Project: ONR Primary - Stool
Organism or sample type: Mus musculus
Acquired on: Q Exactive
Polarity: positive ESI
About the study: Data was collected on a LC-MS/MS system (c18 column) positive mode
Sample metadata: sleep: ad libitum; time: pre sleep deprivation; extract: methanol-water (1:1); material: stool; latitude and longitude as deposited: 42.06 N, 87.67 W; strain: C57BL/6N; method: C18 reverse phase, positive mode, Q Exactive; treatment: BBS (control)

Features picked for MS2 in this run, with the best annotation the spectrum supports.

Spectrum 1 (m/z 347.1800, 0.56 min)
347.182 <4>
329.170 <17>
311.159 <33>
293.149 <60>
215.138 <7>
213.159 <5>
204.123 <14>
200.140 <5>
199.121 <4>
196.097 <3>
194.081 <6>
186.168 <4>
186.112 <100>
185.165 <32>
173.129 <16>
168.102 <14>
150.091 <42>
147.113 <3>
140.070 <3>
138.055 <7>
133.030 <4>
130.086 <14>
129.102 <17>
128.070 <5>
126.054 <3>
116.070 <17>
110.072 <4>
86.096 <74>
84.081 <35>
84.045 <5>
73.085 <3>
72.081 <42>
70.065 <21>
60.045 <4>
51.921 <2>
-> Ion C15H27N2O7+, likely [M+H]+ of C15H26N2O7; structure open. Likely class: Carboxylic acids and derivatives. Estimated probability 0.75.
Fragment ions: 60.045 = C2H6NO+; 70.065 = C4H8N+; 72.081 = C4H10N+; 84.045 = C4H6NO+; 84.081 = C5H10N+; 86.096 = C5H12N+; 116.070 = C5H10NO2+; 128.070 = C6H10NO2+; 129.102 = C6H13N2O+; 130.086 = C6H12NO2+; 138.055 = C7H8NO2+; 150.091 = C9H12NO+ (loss of C6H15NO6); 168.102 = C9H14NO2+ (loss of C6H13NO5); 173.129 = C8H17N2O2+ (loss of C7H10O5); 185.165 = C10H21N2O+ (loss of C5H6O6); 186.112 = C9H16NO3+ (loss of C6H11NO4); 204.123 = C9H18NO4+ (loss of C6H9NO3); 213.159 = C11H21N2O2+ (loss of C4H6O5); 215.138 = C10H19N2O3+ (loss of C5H8O4); 293.149 = C15H21N2O4+ (loss of 3 H2O); 311.159 = C15H23N2O5+ (loss of 2 H2O); 329.170 = C15H25N2O6+ (loss of H2O); 347.182 = C15H27N2O7+ precursor

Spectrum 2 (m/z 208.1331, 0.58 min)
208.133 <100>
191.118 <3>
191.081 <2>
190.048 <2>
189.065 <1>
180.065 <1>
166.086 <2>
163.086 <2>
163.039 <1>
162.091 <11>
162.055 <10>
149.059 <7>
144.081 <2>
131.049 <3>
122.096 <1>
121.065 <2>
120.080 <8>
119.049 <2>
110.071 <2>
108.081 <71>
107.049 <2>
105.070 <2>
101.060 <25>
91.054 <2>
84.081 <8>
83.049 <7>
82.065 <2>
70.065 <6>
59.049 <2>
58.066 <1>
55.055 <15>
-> Composition C12H18NO2+; not identified further. Estimated probability 1.00.
Fragment ions: 55.055 = C4H7+ (loss of C8H11NO2); 70.065 = C4H8N+ (loss of C8H10O2); 83.049 = C5H7O+ (loss of C7H11NO); 84.081 = C5H10N+ (loss of C7H8O2); 101.060 = C5H9O2+ (loss of C7H9N); 108.081 = C7H10N+ (loss of C5H8O2); 120.080 = C8H10N+ (loss of C4H8O2); 131.049 = C9H7O+ (loss of C3H11NO); 149.059 = C9H9O2+ (loss of C3H9N); 162.091 = C10H12NO+ (loss of C2H6O); 208.133 = C12H18NO2+ precursor

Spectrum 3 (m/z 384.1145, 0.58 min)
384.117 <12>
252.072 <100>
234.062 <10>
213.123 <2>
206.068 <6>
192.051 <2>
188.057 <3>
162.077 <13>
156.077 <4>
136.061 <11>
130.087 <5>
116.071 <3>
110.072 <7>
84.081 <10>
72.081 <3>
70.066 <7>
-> Level 3: C14H17N5O8 | [M+H]+ | S-N6-succinyladenosine or isomer | n1(C2OC(CO)C(O)C2O)cnc2c(NC(CC(=O)O)C(=O)O)ncnc21. (Nucleosides, nucleotides, and analogues / Purine nucleosides).
Fragment ions: 162.077 = C7H8N5+; 188.057 = C8H6N5O+ (loss of C6H12O7); 192.051 = C7H6N5O2+ (loss of C7H12O6); 234.062 = C9H8N5O3+ (loss of C5H10O5); 252.072 = C9H10N5O4+ (loss of C5H8O4); 384.117 = C14H18N5O8+ precursor

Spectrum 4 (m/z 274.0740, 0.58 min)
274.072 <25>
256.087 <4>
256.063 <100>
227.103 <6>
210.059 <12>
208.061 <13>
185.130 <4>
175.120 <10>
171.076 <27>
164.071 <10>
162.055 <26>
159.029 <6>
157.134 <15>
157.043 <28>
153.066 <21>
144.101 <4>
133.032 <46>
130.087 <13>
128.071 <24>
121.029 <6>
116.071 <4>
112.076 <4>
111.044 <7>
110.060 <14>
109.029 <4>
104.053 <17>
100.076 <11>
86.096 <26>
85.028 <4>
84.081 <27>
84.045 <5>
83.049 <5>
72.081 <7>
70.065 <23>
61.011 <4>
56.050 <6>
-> Ion C11H16NO5S+, likely [M+H]+ of C11H15NO5S; structure open. Likely class: Carboxylic acids and derivatives. Estimated probability 0.92.
Fragment ions: 56.050 = C3H6N+; 70.065 = C4H8N+; 72.081 = C4H10N+; 83.049 = C5H7O+ (loss of C6H9NO4S); 84.045 = C4H6NO+ (loss of C7H10O4S); 84.081 = C5H10N+ (loss of C6H6O5S); 85.028 = C4H5O2+ (loss of C7H11NO3S); 86.096 = C5H12N+ (loss of C6H4O5S); 100.076 = C5H10NO+ (loss of C6H6O4S); 104.053 = C4H10NS+ (loss of C7H6O5); 109.029 = C6H5O2+ (loss of C5H11NO3S); 110.060 = C6H8NO+ (loss of C5H8O4S); 111.044 = C6H7O2+ (loss of C5H9NO3S); 121.029 = C7H5O2+ (loss of C4H11NO3S); 128.071 = C6H10NO2+ (loss of C5H6O3S); 130.087 = C6H12NO2+ (loss of C5H4O3S); 133.032 = C5H9O2S+ (loss of C6H7NO3); 159.029 = C6H7O5+ (loss of C5H9NS); 162.055 = C9H8NO2+ (loss of C2H8O3S); 164.071 = C9H10NO2+ (loss of C2H6O3S); 208.061 = C10H10NO4+ (loss of CH6OS); 210.059 = C10H12NO2S+ (loss of CH2O2 + H2O); 256.063 = C11H14NO4S+ (loss of H2O); 274.072 = C11H16NO5S+ precursor
Structure candidates for C11H15NO5S [M+H]+, most likely first: CSCCC(NC(=O)c1ccc(CO)o1)C(=O)O (in silico) 0.16; not listed 0.84

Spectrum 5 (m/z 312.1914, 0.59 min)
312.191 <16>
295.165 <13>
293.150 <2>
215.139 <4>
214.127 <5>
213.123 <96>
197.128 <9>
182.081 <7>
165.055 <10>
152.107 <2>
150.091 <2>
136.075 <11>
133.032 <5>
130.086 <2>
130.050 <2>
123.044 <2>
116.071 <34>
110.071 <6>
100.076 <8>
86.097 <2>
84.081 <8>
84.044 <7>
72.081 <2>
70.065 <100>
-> Ion C15H26N3O4+, likely [M+H]+ of C15H25N3O4; structure open. Estimated probability 0.97.
Fragment ions: 70.065 = C4H8N+; 84.044 = C4H6NO+; 84.081 = C5H10N+; 100.076 = C5H10NO+; 110.071 = C5H8N3+; 116.071 = C5H10NO2+ (loss of C10H16N2O2); 136.075 = C8H10NO+ (loss of C7H16N2O3); 165.055 = C9H9O3+ (loss of C6H17N3O); 182.081 = C9H12NO3+ (loss of C6H14N2O); 197.128 = C10H17N2O2+ (loss of C5H9NO2); 213.123 = C10H17N2O3+ (loss of C5H9NO); 295.165 = C15H23N2O4+ (loss of NH3); 312.191 = C15H26N3O4+ precursor
Structure candidates for C15H25N3O4 [M+H]+, most likely first: NCCCCC(=O)N1CCCC1C(=O)N1CCCC1C(=O)O (in silico) 0.16; Val-pro-pro, CC(C)C(N)C(=O)N1CCCC1C(=O)N1CCCC1C(=O)O 0.08; not listed 0.76

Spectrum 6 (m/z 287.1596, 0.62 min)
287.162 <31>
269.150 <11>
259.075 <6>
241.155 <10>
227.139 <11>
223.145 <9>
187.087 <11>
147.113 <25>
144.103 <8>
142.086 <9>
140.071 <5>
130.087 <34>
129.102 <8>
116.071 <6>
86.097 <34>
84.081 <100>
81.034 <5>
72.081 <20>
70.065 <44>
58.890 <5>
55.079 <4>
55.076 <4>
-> Ion C13H23N2O5+, likely [M+H]+ of C13H22N2O5; structure open. Likely class: Carboxylic acids and derivatives. Estimated probability 0.85.
Fragment ions: 70.065 = C4H8N+; 72.081 = C4H10N+; 81.034 = C5H5O+; 84.081 = C5H10N+; 86.097 = C5H12N+; 116.071 = C5H10NO2+ (loss of C8H13NO3); 129.102 = C6H13N2O+ (loss of C7H10O4); 130.087 = C6H12NO2+ (loss of C7H11NO3); 140.071 = C7H10NO2+ (loss of C6H13NO3); 142.086 = C7H12NO2+ (loss of C6H11NO3); 144.103 = C7H14NO2+ (loss of C6H9NO3); 147.113 = C6H15N2O2+ (loss of C7H8O3); 187.087 = C11H11N2O+ (loss of C2H12O4); 223.145 = C12H19N2O2+ (loss of CH2O2 + H2O); 227.139 = C11H19N2O3+ (loss of C2H4O2); 241.155 = C12H21N2O3+ (loss of CH2O2); 269.150 = C13H21N2O4+ (loss of H2O); 287.162 = C13H23N2O5+ precursor

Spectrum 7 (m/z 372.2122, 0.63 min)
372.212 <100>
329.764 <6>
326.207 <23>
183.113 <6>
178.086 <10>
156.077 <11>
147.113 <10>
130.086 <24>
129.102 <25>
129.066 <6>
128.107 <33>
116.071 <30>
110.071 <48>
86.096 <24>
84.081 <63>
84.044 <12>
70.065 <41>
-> Composition C17H30N3O6+; not identified further. Likely class: Carboxylic acids and derivatives. Estimated probability 0.95.
Fragment ions: 70.065 = C4H8N+; 84.044 = C4H6NO+; 84.081 = C5H10N+; 86.096 = C5H12N+; 110.071 = C5H8N3+; 116.071 = C5H10NO2+; 128.107 = C7H14NO+; 129.066 = C5H9N2O2+; 129.102 = C6H13N2O+; 130.086 = C6H12NO2+; 147.113 = C6H15N2O2+; 156.077 = C6H10N3O2+; 178.086 = C10H12NO2+ (loss of C7H18N2O4); 183.113 = C9H15N2O2+ (loss of C8H15NO4); 326.207 = C16H28N3O4+ (loss of CH2O2); 372.212 = C17H30N3O6+ precursor

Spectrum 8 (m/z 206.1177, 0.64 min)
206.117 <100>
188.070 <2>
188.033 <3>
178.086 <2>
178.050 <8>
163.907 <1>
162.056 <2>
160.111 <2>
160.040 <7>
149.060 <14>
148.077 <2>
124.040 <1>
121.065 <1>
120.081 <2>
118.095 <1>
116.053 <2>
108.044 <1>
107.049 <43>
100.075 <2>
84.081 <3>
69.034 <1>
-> Composition C12H16NO2+; not identified further. Estimated probability 0.99.
Fragment ions: 84.081 = C5H10N+ (loss of C7H6O2); 100.075 = C5H10NO+ (loss of C7H6O); 107.049 = C7H7O+ (loss of C5H9NO); 149.060 = C9H9O2+ (loss of C3H7N); 162.056 = C9H8NO2+ (loss of C3H8); 178.086 = C10H12NO2+ (loss of C2H4); 206.117 = C12H16NO2+ precursor

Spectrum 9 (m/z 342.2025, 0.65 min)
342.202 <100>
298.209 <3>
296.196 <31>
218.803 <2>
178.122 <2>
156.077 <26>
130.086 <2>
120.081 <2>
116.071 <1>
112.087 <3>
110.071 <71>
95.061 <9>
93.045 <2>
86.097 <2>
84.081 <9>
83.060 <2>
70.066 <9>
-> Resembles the [M+H]+ spectrum of a known compound (CCCCCCCCC(=O)NC(Cc1c[nH]cn1)C(=O)O, m/z 296.1969); the precursor differs by +CH2O2. That gives C16H27N3O5 ([M+H]+). The link is tentative.
Fragment ions: 70.066 = C4H8N+; 83.060 = C4H7N2+; 84.081 = C5H10N+; 86.097 = C5H12N+; 93.045 = C5H5N2+; 95.061 = C5H7N2+; 110.071 = C5H8N3+; 112.087 = C5H10N3+; 116.071 = C5H10NO2+; 120.081 = C8H10N+; 130.086 = C6H12NO2+; 156.077 = C6H10N3O2+ (loss of C10H18O3); 296.196 = C15H26N3O3+ (loss of CH2O2); 342.202 = C16H28N3O5+ precursor

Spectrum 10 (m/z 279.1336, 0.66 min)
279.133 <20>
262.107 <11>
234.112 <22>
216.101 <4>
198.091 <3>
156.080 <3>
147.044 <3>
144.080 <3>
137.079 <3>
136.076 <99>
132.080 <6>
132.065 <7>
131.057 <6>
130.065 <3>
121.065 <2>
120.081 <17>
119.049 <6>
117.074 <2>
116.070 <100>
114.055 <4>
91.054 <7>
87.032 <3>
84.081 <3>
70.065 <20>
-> C14H18N2O4, seen as [M+H]+. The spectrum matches tyrosyl-proline, NC(Cc1ccc(O)cc1)C(=O)N1CCCC1C(=O)O (MSI level 2). (Carboxylic acids and derivatives).
Fragment ions: 70.065 = C4H8N+ pyrrolinium (proline/pyrrolidine immonium); 84.081 = C5H10N+ (loss of C9H9NO4); 91.054 = C7H7+ benzyl/tropylium; 114.055 = C5H8NO2+ (piece *N1CCCC1C(=O)O); 116.070 = C5H10NO2+ (piece *N1CCCC1C(=O)O); 119.049 = C8H7O+ (loss of C6H12N2O3); 120.081 = C8H10N+ phenylalanine immonium; 121.065 = C8H9O+ (loss of C6H10N2O3); 130.065 = C9H8N+ (loss of C5H11NO4); 132.065 = C5H10NO3+ (loss of C9H9NO); 132.080 = C9H10N+ (loss of C5H9NO4); 136.076 = C8H10NO+ tyrosine immonium; 144.080 = C10H10N+ (loss of C4H9NO4); 147.044 = C9H7O2+ (loss of C5H12N2O2); 156.080 = C11H10N+ (loss of C3H9NO4); 198.091 = C13H12NO+ (loss of CH7NO3); 216.101 = C13H14NO2+ (loss of CH5NO2); 234.112 = C13H16NO3+ (loss of CH3NO); 262.107 = C14H16NO4+ (loss of NH3); 279.133 = C14H19N2O4+ precursor

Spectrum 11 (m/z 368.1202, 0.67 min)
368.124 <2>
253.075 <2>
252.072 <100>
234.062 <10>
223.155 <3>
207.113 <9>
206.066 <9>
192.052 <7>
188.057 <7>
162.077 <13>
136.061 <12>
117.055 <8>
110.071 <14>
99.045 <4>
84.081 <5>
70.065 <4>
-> Ion C14H18N5O7+, likely [M+H]+ of C14H17N5O7; structure open. Likely class: Purine nucleosides. Estimated probability 0.99.
Fragment ions: 70.065 = C4H8N+; 84.081 = C5H10N+; 110.071 = C5H8N3+; 117.055 = C5H9O3+; 136.061 = C5H6N5+; 162.077 = C7H8N5+; 188.057 = C8H6N5O+ (loss of C6H12O6); 192.052 = C7H6N5O2+ (loss of C7H12O5); 206.066 = C8H8N5O2+ (loss of C6H10O5); 207.113 = C11H15N2O2+ (loss of C3H3N3O5); 234.062 = C9H8N5O3+ (loss of C5H10O4); 252.072 = C9H10N5O4+ (loss of C5H8O3)
Structure candidates for C14H17N5O7 [M+H]+, most likely first: O=C(O)CC(Nc1ncnc2c1ncn2C1CC(O)C(CO)O1)C(=O)O (in silico) 0.21; not listed 0.79

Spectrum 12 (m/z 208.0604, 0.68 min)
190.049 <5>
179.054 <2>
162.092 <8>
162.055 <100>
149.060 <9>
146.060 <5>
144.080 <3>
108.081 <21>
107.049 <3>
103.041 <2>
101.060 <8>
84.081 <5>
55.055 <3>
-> Ion C10H10NO4+, likely [M+H]+ of C10H9NO4; structure open. Estimated probability 0.92.
Fragment ions: 108.081 = C7H10N+ (loss of C3O4); 146.060 = C9H8NO+ (loss of CH2O3); 149.060 = C9H9O2+ (loss of CHNO2); 162.055 = C9H8NO2+ (loss of CH2O2); 190.049 = C10H8NO3+ (loss of H2O)

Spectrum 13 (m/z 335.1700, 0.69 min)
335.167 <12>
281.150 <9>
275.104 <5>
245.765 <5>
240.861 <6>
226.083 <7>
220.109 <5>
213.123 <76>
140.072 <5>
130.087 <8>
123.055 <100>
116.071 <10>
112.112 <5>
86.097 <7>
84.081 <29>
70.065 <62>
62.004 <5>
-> Ion C16H23N4O4+, likely [M+H]+ of C16H22N4O4; structure open. Likely class: Carboxylic acids and derivatives. Estimated probability 0.95.
Fragment ions: 70.065 = C4H8N+; 84.081 = C5H10N+; 86.097 = C5H12N+; 112.112 = C7H14N+; 116.071 = C5H10NO2+; 123.055 = C6H7N2O+; 130.087 = C6H12NO2+; 213.123 = C10H17N2O3+ (loss of C6H6N2O); 220.109 = C11H14N3O2+ (loss of C5H9NO2); 281.150 = C14H21N2O4+ (loss of C2H2N2)
Structure candidates for C16H22N4O4 [M+H]+, most likely first: O=C(O)C1CCCN1C(=O)C1CCCN1C(=O)CCc1cnc[nH]1 (in silico) 0.22; not listed 0.78

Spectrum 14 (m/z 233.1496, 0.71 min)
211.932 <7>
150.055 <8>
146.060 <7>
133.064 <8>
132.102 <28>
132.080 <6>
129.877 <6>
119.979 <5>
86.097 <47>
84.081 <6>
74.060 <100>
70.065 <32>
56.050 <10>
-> Ion C10H21N2O4+, likely [M+H]+ of C10H20N2O4; structure open. Likely class: Carboxylic acids and derivatives. Estimated probability 0.96.
Fragment ions: 56.050 = C3H6N+ (loss of C7H15NO4); 70.065 = C4H8N+ (loss of C6H13NO4); 74.060 = C3H8NO+ (loss of C7H13NO3); 84.081 = C5H10N+ (loss of C5H11NO4); 86.097 = C5H12N+ (loss of C5H9NO4); 132.080 = C9H10N+ (loss of CH11NO4); 132.102 = C6H14NO2+ (loss of C4H7NO2); 133.064 = C9H9O+ (loss of CH12N2O3)

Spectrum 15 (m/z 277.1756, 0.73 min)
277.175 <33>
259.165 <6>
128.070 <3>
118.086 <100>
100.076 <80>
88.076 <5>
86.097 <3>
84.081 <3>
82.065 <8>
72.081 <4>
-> Ion C12H25N2O5+, likely [M+H]+ of C12H24N2O5; structure open. Likely class: Carboxylic acids and derivatives. Estimated probability 1.00.
Fragment ions: 82.065 = C5H8N+ (loss of C7H17NO5); 88.076 = C4H10NO+ (loss of C8H15NO4); 100.076 = C5H10NO+ (loss of C7H15NO4); 118.086 = C5H12NO2+ (loss of C7H13NO3); 259.165 = C12H23N2O4+ (loss of H2O); 277.175 = C12H25N2O5+ precursor

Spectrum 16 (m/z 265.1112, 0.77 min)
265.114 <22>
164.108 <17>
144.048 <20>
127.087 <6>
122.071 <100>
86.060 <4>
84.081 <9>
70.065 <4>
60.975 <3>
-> Composition C12H17N4OS+; not identified further. Likely class: Diazines. Estimated probability 0.99.
Fragment ions: 84.081 = C5H10N+ (loss of C7H7N3OS); 86.060 = C4H8NO+ (loss of C8H9N3S); 122.071 = C6H8N3+ (loss of C6H9NOS); 127.087 = C6H11N2O+ (loss of C6H6N2S); 144.048 = C6H10NOS+ (loss of C6H7N3); 164.108 = C10H14NO+ (loss of C2H3N3S); 265.114 = C12H17N4OS+ precursor

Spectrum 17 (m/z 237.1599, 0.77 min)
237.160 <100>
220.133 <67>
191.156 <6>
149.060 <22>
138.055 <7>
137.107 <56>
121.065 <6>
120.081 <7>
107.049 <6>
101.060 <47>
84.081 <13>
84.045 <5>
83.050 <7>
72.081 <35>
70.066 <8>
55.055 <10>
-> Composition C13H21N2O2+; not identified further. Estimated probability 1.00.
Fragment ions: 55.055 = C4H7+ (loss of C9H14N2O2); 70.066 = C4H8N+ (loss of C9H13NO2); 72.081 = C4H10N+ (loss of C9H11NO2); 83.050 = C5H7O+ (loss of C8H14N2O); 84.045 = C4H6NO+ (loss of C9H15NO); 84.081 = C5H10N+ (loss of C8H11NO2); 101.060 = C5H9O2+ (loss of C8H12N2); 107.049 = C7H7O+ (loss of C6H14N2O); 120.081 = C8H10N+ (loss of C5H11NO2); 121.065 = C8H9O+ (loss of C5H12N2O); 137.107 = C8H13N2+ (loss of C5H8O2); 138.055 = C7H8NO2+ (loss of C6H13N); 149.060 = C9H9O2+ (loss of C4H12N2); 220.133 = C13H18NO2+ (loss of NH3); 237.160 = C13H21N2O2+ precursor
Structure candidates for C13H20N2O2 [M+H]+, most likely first: N-(4-aminobutyl)-3-(4-hydroxyphenyl)propanimidic acid, NCCCCNC(=O)CCc1ccc(O)cc1 0.14; N-(4-aminobutyl)-3-(2-hydroxyphenyl)propanamide, NCCCCNC(=O)CCc1ccccc1O 0.11; methyl 4-[(4-aminobutylamino)methyl]benzoate, COC(=O)c1ccc(CNCCCCN)cc1 0.04; not listed 0.71

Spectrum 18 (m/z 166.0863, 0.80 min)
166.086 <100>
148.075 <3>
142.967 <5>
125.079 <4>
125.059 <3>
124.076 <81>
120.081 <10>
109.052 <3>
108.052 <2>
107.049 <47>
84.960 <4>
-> Composition C9H12NO2+; not identified further. May be an in-source fragment. Estimated probability 1.00.
Fragment ions: 107.049 = C7H7O+ (loss of C2H5NO); 120.081 = C8H10N+ (loss of CH2O2); 124.076 = C7H10NO+ (loss of C2H2O); 166.086 = C9H12NO2+ precursor
